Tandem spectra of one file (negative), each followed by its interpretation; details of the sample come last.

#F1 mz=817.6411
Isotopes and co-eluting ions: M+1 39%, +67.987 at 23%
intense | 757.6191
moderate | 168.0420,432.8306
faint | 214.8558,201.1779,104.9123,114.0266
[M+HCOO]- of SM 39:1;O2, C44H89N2O6P (rule-based lipid annotation). Eluted at 8.8 min. CE 35.
Peak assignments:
  757.6191 C43H86N2O6P- (C2H4O2 lost)
  168.0420 C4H11NO4P-

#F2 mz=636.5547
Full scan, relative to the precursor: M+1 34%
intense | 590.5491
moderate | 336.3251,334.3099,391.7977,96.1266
Composition C39H74NO5-; not identified further. (p = 0.95). Eluted at 8.7 min. CE 35.
Peak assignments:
  590.5491 C38H72NO3- (CH2O2 lost)
  336.3251 C22H42NO-
  334.3099 C22H40NO-

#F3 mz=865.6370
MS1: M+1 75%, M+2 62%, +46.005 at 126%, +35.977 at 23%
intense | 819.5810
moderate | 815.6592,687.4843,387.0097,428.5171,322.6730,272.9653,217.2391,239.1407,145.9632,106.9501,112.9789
Composition C47H91N2NaO8P-; not identified further. Another ion of the same compound would help confirm this. (p = 0.93). Eluted at 8.7 min. CE 35.
Peak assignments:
  819.5810 C46H85NaO8P- (CH6N2 lost)

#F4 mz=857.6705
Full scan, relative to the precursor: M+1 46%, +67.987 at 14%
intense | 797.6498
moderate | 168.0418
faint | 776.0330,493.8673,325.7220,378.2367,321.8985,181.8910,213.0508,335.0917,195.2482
Fragments are those of a sphingomyelin. Mass fits SM 42:2;O2, C47H93N2O6P, as [M+HCOO]-. Eluted at 8.7 min. CE 35.
Peak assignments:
  797.6498 C46H90N2O6P- (C2H4O2 lost)
  168.0418 C4H11NO4P-

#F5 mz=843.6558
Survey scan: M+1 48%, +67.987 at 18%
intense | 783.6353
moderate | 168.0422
Lipid SM 41:2;O2 (C46H91N2O6P, [M+HCOO]-); chains and positions are not fixed. (p = 0.98). Eluted at 8.8 min. CE 35.
Peak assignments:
  783.6353 C45H88N2O6P- (C2H4O2 lost)
  168.0422 C4H11NO4P-

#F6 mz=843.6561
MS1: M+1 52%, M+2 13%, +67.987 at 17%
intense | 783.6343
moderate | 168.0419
Lipid SM 41:2;O2 (C46H91N2O6P, [M+HCOO]-); chains and positions are not fixed. (p = 0.98). Eluted at 8.7 min. CE 35.
Peak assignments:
  783.6343 C45H88N2O6P- (C2H4O2 lost)
  168.0419 C4H11NO4P-

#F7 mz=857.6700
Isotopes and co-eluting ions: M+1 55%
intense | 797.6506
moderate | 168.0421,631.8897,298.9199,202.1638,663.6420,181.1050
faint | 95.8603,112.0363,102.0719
Lipid: SM 42:2;O2 (C47H93N2O6P, [M+HCOO]-). Eluted at 8.8 min. CE 35.
Peak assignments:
  797.6506 C46H90N2O6P- (C2H4O2 lost)
  168.0421 C4H11NO4P-

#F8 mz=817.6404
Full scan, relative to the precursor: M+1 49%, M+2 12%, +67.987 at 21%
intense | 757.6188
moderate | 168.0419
Lipid SM 39:1;O2 (C44H89N2O6P, [M+HCOO]-); chains and positions are not fixed. (p = 0.99). Eluted at 8.7 min. CE 35.
Peak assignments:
  757.6188 C43H86N2O6P- (C2H4O2 lost)
  168.0419 C4H11NO4P-

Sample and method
Sample origin: Homo sapiens
Acquired on: Obitrap ID-X Tribrid
Study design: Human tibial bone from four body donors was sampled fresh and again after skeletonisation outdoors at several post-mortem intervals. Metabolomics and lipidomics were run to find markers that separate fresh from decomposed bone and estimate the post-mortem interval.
This injection: decomposition stage: Fresh; material: tibial bone; time: 2-10 days (fresh, pre-placement); clinical group: deceased body donor; method: HILIC, negative ESI, metabolomics
Dataset: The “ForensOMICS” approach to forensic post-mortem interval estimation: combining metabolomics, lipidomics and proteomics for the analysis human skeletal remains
